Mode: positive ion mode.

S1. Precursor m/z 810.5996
strong (>30%): 184.0735 [C5H15NO4P+]
medium (5-30%): 86.0971 [C5H12N+] 91.9311 125.0003 [C2H6O4P+]
weak (<5%): 59.0499 59.0615 60.0816 85.0296 95.0862 146.9820 184.0482 439.0511 707.5450 810.5983 [precursor]
-> Ion C46H85NO8P+, likely [M+H]+ of C46H84NO8P; structure open. Likely class: Glycerophospholipids. (p = 0.92). Observed at 17.7 min.

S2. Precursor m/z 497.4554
strong (>30%): 57.0708 [C4H9+] 71.0864 [C5H11+] 85.1019 [C6H13+] 101.0603 [C5H9O2+] 111.0446 [C6H7O2+] 129.0550 [C6H9O3+] 147.0655 [C6H11O4+]
medium (5-30%): 55.0550 [C4H7+] 83.0498 [C5H7O+] 91.9286 99.1175 [C7H15+] 113.1331 [C8H17+] 297.2424 [C18H33O3+] 311.2584 [C19H35O3+] 315.2537 [C18H35O4+]
weak (<5%): 58.0738 59.0501 59.0611 69.0708 73.0294 80.9486 83.0861 88.1127 90.0242 91.9348 97.1018 111.1172 127.1489 169.1960 171.0186 201.7729 359.1808 407.3556 448.3185 485.9881 497.4552 [precursor]
-> Ion formula C31H61O4+; adduct and structure open. (p = 0.99). Observed at 17.7 min.

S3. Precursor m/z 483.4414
strong (>30%): 57.0708 [C4H9+] 71.0863 [C5H11+] 85.1018 [C6H13+] 101.0602 [C5H9O2+] 111.0445 [C6H7O2+] 129.0550 [C6H9O3+] 147.0659 [C6H11O4+]
medium (5-30%): 55.0551 [C4H7+] 59.0613 83.0500 [C5H7O+] 91.9295 99.1175 [C7H15+] 297.2422 [C18H33O3+]
weak (<5%): 56.0520 80.9484 83.0861 88.1125 97.1014 102.1283 128.9607 246.1163 307.7314 315.2536 339.1628
-> Ion C30H59O4+, likely [M+H]+ of C30H58O4; structure open. (p = 0.98). Observed at 17.6 min.
Possible structures for C30H58O4 [M+H]+ (probability): bis(10-methylundecyl) hexanedioate, CC(C)CCCCCCCCCOC(=O)CCCCC(=O)OCCCCCCCCCC(C)C (24%); didodecyl hexanedioate, CCCCCCCCCCCCOC(=O)CCCCC(=O)OCCCCCCCCCCCC (9%); bis(2-ethyldecyl) hexanedioate, CCCCCCCCC(CC)COC(=O)CCCCC(=O)OCC(CC)CCCCCCCC (5%); bis(2-butyloctyl) hexanedioate, CCCCCCC(CCCC)COC(=O)CCCCC(=O)OCC(CCCC)CCCCCC (4%); none of these (58%)

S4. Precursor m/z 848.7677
strong (>30%): 67.0550 [C5H7+] 71.0862 [C5H11+] 81.0706 [C6H9+] 83.0862 [C6H11+] 95.0862 [C7H11+] 109.1018 [C8H13+] 549.4880 [C35H65O4+] 551.5059 [C35H67O4+] 575.5033 [C37H67O4+]
medium (5-30%): 59.0612 69.0707 [C5H9+] 79.0549 [C6H7+] 85.1019 [C6H13+] 91.9336 93.0705 [C7H9+] 97.1018 [C7H13+] 116.1441 [C7H18N+] 121.1016 [C9H13+] 123.1171 [C9H15+] 137.1326 [C10H17+] 184.0736 548.4688 [C34H62NO4+] 550.4905 552.5093 576.5079 577.5199 [C37H69O4+] 578.5204 603.5322
weak (<5%): 91.0551 [C7H7+] 105.0711 107.0862 [C8H11+] 111.1169 135.1170 [C10H15+] 151.1484 [C11H19+] 217.9442 313.2716
-> triacylglycerol; TG 50:2; C53H98O6; [M+NH4]+. Sum composition; the individual chains are not resolved. Observed at 17.7 min.

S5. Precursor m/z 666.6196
strong (>30%): 369.3519 [C27H45+]
medium (5-30%): 69.0707 [C5H9+] 81.0707 [C6H9+] 83.0863 [C6H11+] 91.9304 95.0862 [C7H11+] 97.1017 [C7H13+] 109.1016 [C8H13+] 121.1014 [C9H13+] 133.1014 [C10H13+] 135.1173 [C10H15+] 147.1167 [C11H15+] 161.1327 [C12H17+] 175.1483 [C13H19+] 215.1796 [C16H23+] 233.2267 [C17H29+] 243.2121 [C18H27+] 370.3541
weak (<5%): 67.0551 71.0862 80.9488 88.9856 93.0703 105.0706 [C8H9+] 111.1172 119.0861 123.1171 137.1325 149.1325 [C11H17+] 177.1645 189.1639 217.1966 219.2126 247.2417 270.9160 490.8419
-> cholesteryl ester; CE 18:2; C45H76O2; [M+NH4]+. Observed at 17.7 min.

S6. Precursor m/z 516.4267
strong (>30%): 57.0708 [C4H9+] 59.0614 71.0864 [C5H11+] 127.1121 [C8H15O+] 327.2536 [C19H35O4+] 355.2841 [C21H39O4+]
medium (5-30%): 58.0741 72.0898 80.9487 81.0709 [C6H9+] 85.1021 [C6H13+] 88.1129 91.9321 95.0862 [C7H11+] 101.0603 [C5H9O2+] 102.1285 109.1020 [C8H13+] 111.0448 [C6H7O2+] 129.0551 [C6H9O3+] 147.0652 [C6H11O4+] 155.1431 [C10H19O+] 161.9642 328.2565 356.2899 450.2872 490.8283 498.4594
weak (<5%): 54.0026 198.0032
-> Ion formula C29H58NO6+; adduct and structure open. Likely class: Glycerolipids. (p = 1.00). Observed at 17.7 min.

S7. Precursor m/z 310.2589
strong (>30%): 59.0500 [C3H7O+] 103.0759 [C5H11O2+]
medium (5-30%): 57.0708 [C4H9+] 87.0448 [C4H7O2+] 90.9774 101.0967 [C6H13O+] 131.1071 [C7H15O2+] 209.1172 237.1117
weak (<5%): 67.0552 69.0706 72.0454 75.0447 80.9488 81.0706 82.0864 91.9291 91.9345 119.0706 149.0231 164.8912 175.1324 237.1929 250.1770 255.1231
-> Ion C15H36NO5+, likely [M+NH4]+ of C15H32O5; structure open. (p = 0.96). Observed at 17.7 min.
Possible structures for C15H32O5 [M+NH4]+ (probability): CCCCOCCOCCOCOCCOCCCC (in silico) (19%); none of these (81%)

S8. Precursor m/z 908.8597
strong (>30%): 607.5662 [C39H75O4+]
medium (5-30%): 67.0552 [C5H7+] 69.0706 [C5H9+] 71.0863 [C5H11+] 81.0707 [C6H9+] 85.1017 [C6H13+] 91.9285 91.9349 95.0861 [C7H11+] 97.1020 [C7H13+] 109.1015 [C8H13+] 608.5709
weak (<5%): 83.0860 [C6H11+] 123.1175 167.7903 184.0741 267.2684 426.2637 577.9446
-> [M+NH4]+ of TG 54:0, C57H110O6 (rule-based lipid annotation). Only the total of carbons and double bonds is known. Observed at 17.7 min.

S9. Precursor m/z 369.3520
strong (>30%): 81.0705 [C6H9+] 161.1328 [C12H17+] 369.3517 [precursor]
medium (5-30%): 59.0613 67.0551 [C5H7+] 69.0707 [C5H9+] 71.0863 [C5H11+] 80.9486 83.0863 [C6H11+] 88.1127 91.9298 93.0706 [C7H9+] 95.0862 [C7H11+] 107.0859 [C8H11+] 109.1018 [C8H13+] 119.0861 [C9H11+] 123.1172 [C9H15+] 133.1018 [C10H13+] 135.1174 [C10H15+] 147.1170 [C11H15+] 149.1327 [C11H17+] 175.1479 [C13H19+] 201.1642 [C15H21+]
weak (<5%): 57.0708 [C4H9+] 79.0550 [C6H7+] 97.1018 [C7H13+] 105.0703 [C8H9+] 107.0927 111.1173 [C8H15+] 121.1012 [C9H13+] 159.1167 [C12H15+] 163.1488 [C12H19+] 189.1650 [C14H21+] 203.1795 [C15H23+] 215.1793 [C16H23+] 232.9809
-> Tentative composition C27H45+. (p = 0.78). Observed at 17.8 min.

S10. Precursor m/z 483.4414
strong (>30%): 57.0707 [C4H9+] 71.0863 [C5H11+] 85.1019 [C6H13+] 101.0604 [C5H9O2+] 111.0445 [C6H7O2+] 129.0548 [C6H9O3+] 147.0655 [C6H11O4+]
medium (5-30%): 55.0550 [C4H7+] 59.0612 83.0497 [C5H7O+] 88.1126 91.9294 99.0816 [C6H11O+] 99.1172 [C7H15+] 102.1285 113.1324 [C8H17+] 283.2275 [C17H31O3+] 289.1079 297.2423 [C18H33O3+] 298.2449 315.2537 [C18H35O4+] 315.2903 [C19H39O3+] 437.0851
weak (<5%): 98.0590 100.0028
-> Ion C30H59O4+, likely [M+H]+ of C30H58O4; structure open. Likely class: Fatty Acyls. (p = 0.98). Observed at 17.8 min.
Possible structures for C30H58O4 [M+H]+ (probability): bis(10-methylundecyl) hexanedioate, CC(C)CCCCCCCCCOC(=O)CCCCC(=O)OCCCCCCCCCC(C)C (24%); didodecyl hexanedioate, CCCCCCCCCCCCOC(=O)CCCCC(=O)OCCCCCCCCCCCC (9%); bis(2-ethyldecyl) hexanedioate, CCCCCCCCC(CC)COC(=O)CCCCC(=O)OCC(CC)CCCCCCCC (5%); bis(2-butyloctyl) hexanedioate, CCCCCCC(CCCC)COC(=O)CCCCC(=O)OCC(CCCC)CCCCCC (4%); none of these (58%)

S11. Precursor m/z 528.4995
strong (>30%): 57.0708 [C4H9+] 71.0863 [C5H11+] 85.1018 [C6H13+] 101.0603 [C5H9O2+] 111.0446 [C6H7O2+] 129.0549 [C6H9O3+] 311.2583
medium (5-30%): 59.0612 88.1128 91.9330 99.1175 [C7H15+] 113.1329 [C8H17+] 147.0655 [C6H11O4+] 329.2677 [C19H37O4+] 511.4724 [C32H63O4+ loss of NH3]
weak (<5%): 55.0551 [C4H7+] 80.9485 83.0497 [C5H7O+] 91.9276 97.1022 102.1285 127.1483 174.0560 196.0081 352.2778 469.3320 478.0480 486.3242
-> Ion formula C32H66NO4+; adduct and structure open. Likely class: Fatty Acyls. (p = 1.00). Observed at 17.8 min.

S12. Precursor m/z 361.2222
strong (>30%): 129.0186 [C5H5O4+] 185.0811 [C9H13O4+]
medium (5-30%): 139.0027 157.0133 [C6H5O5+] 259.1541 301.1412
weak (<5%): 57.0708 [C4H9+ (*CCCC)] 59.0612 68.9979 [C3HO2+] 80.9487 82.9455 105.0341 111.0081 [C5H3O3+] 130.0220 163.0754 186.0849 302.1437
-> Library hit: Tributyl citrate; C18H32O7; [M+H]+; CCCCOC(=O)CC(O)(CC(=O)OCCCC)C(=O)OCCCC. Belongs to Carboxylic acids and derivatives. Observed at 17.8 min.

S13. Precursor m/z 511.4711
strong (>30%): 57.0708 [C4H9+] 71.0863 [C5H11+] 85.1019 [C6H13+] 101.0603 [C5H9O2+] 111.0445 [C6H7O2+] 129.0549 [C6H9O3+] 147.0653 [C6H11O4+]
medium (5-30%): 83.0499 [C5H7O+] 91.9298 99.1177 [C7H15+] 113.1328 [C8H17+] 127.1484 [C9H19+] 311.2575 [C19H35O3+] 329.2682 [C19H37O4+]
weak (<5%): 53.0031 55.0550 [C4H7+] 59.0500 59.0612 69.0706 69.0922 72.0896 73.0294 80.9486 89.0605 90.0766 91.9358 97.1016 111.1168 125.1327 130.0583 310.2235 312.2603 428.4108 469.3282 470.3313 511.4709 [precursor]
-> Ion formula C32H63O4+; adduct and structure open. Likely class: Fatty Acyls. (p = 0.98). Observed at 17.8 min.

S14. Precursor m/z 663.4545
strong (>30%): 327.0777 [C18H16O4P+] 383.1415 [C22H24O4P+] 439.2026 [C26H32O4P+] 495.2672 [C30H40O4P+] 607.3943 [C38H56O4P+ loss of C4H8] 663.4546 [precursor]
medium (5-30%): 57.0708 59.0612 91.9316 328.0819 440.2067 496.2664 506.8755 551.3278 [C34H48O4P+] 608.3976
weak (<5%): 59.0500 73.0293 384.1419 417.4746
-> Formula C42H63O4P, ion [M+H]+. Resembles Tris(2,4-di-tert-butylphenyl)phosphate (CC(C)(C)c1ccc(OP(=O)(Oc2ccc(C(C)(C)C)cc2C(C)(C)C)Oc2ccc(C(C)(C)C)cc2C(C)(C)C)c(C(C)(C)C)c1) but not peak for peak; possibly an isomer. Observed at 17.7 min.

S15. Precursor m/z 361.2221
strong (>30%): 129.0185 [C5H5O4+] 185.0811 [C9H13O4+]
medium (5-30%): 139.0027 157.0131 [C6H5O5+] 259.1546 301.1415
weak (<5%): 57.0707 [C4H9+ (*CCCC)] 68.9979 [C3HO2+] 80.9487 105.0338 111.0078 [C5H3O3+] 130.0220 163.0755 186.0840
-> Putatively Tributyl citrate (C18H32O7, [M+H]+): CCCCOC(=O)CC(O)(CC(=O)OCCCC)C(=O)OCCCC No standard was run, so an isomer is possible. Class: Organic acids and derivatives > Carboxylic acids and derivatives. Observed at 17.7 min.

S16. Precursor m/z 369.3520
strong (>30%): 81.0706 [C6H9+] 95.0861 [C7H11+] 147.1169 [C11H15+] 161.1326 [C12H17+] 369.3516 [precursor]
medium (5-30%): 67.0550 [C5H7+] 69.0706 [C5H9+] 71.0863 [C5H11+] 83.0862 [C6H11+] 93.0704 [C7H9+] 97.1017 [C7H13+] 105.0703 [C8H9+] 107.0859 [C8H11+] 109.1016 [C8H13+] 111.1174 [C8H15+] 119.0858 [C9H11+] 121.1014 [C9H13+] 123.1170 [C9H15+] 133.1014 [C10H13+] 135.1170 [C10H15+] 149.1326 [C11H17+] 163.1483 [C12H19+] 175.1482 [C13H19+] 189.1640 [C14H21+] 201.1638 [C15H21+] 203.1795 [C15H23+] 215.1797 [C16H23+] 233.2265 [C17H29+] 243.2104 [C18H27+]
weak (<5%): 57.0707 [C4H9+] 79.0549 [C6H7+] 91.0548 [C7H7+] 219.2111 [C16H27+] 229.1950 [C17H25+] 257.2273 [C19H29+] 259.2423 [C19H31+]
-> Ion formula C27H45+; adduct and structure open. Likely class: Steroids and steroid derivatives. Possibly formed in the source. (p = 1.00). Observed at 17.7 min.

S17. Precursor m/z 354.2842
strong (>30%): 103.0759 [C5H11O2+]
medium (5-30%): 59.0500 [C3H7O+] 87.0447 [C4H7O2+] 175.1331 [C9H19O3+]
weak (<5%): 57.0707 83.0862 89.0603 101.0967 104.0793 107.0710 119.0706 163.1330 354.2850 [precursor]
-> Ion C17H40NO6+, likely [M+NH4]+ of C17H36O6; structure open. Likely class: Organooxygen compounds. (p = 0.95). Observed at 17.7 min.
Possible structures for C17H36O6 [M+NH4]+ (probability): CCCCOCCOCCOCOCCOCCOCCCC (42%); none of these (58%)

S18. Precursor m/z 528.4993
strong (>30%): 57.0708 [C4H9+] 71.0863 [C5H11+] 85.1019 [C6H13+] 101.0602 [C5H9O2+] 111.0446 [C6H7O2+] 129.0550 [C6H9O3+] 147.0653 [C6H11O4+] 311.2581 511.4758 [C32H63O4+ loss of NH3]
medium (5-30%): 59.0613 88.1128 91.9315 99.1176 [C7H15+] 113.1330 [C8H17+] 329.2692 [C19H37O4+] 469.3259 512.4765
weak (<5%): 53.9306 55.0551 [C4H7+] 59.0498 83.0499 83.0862 97.1018 102.1283 111.1180 127.1484 146.0032 197.1900 233.9859 511.5456
-> Ion formula C32H66NO4+; adduct and structure open. Likely class: Fatty Acyls. (p = 1.00). Observed at 17.6 min.

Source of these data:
Organism: Homo sapiens
Instrument: Q-Exactive
Study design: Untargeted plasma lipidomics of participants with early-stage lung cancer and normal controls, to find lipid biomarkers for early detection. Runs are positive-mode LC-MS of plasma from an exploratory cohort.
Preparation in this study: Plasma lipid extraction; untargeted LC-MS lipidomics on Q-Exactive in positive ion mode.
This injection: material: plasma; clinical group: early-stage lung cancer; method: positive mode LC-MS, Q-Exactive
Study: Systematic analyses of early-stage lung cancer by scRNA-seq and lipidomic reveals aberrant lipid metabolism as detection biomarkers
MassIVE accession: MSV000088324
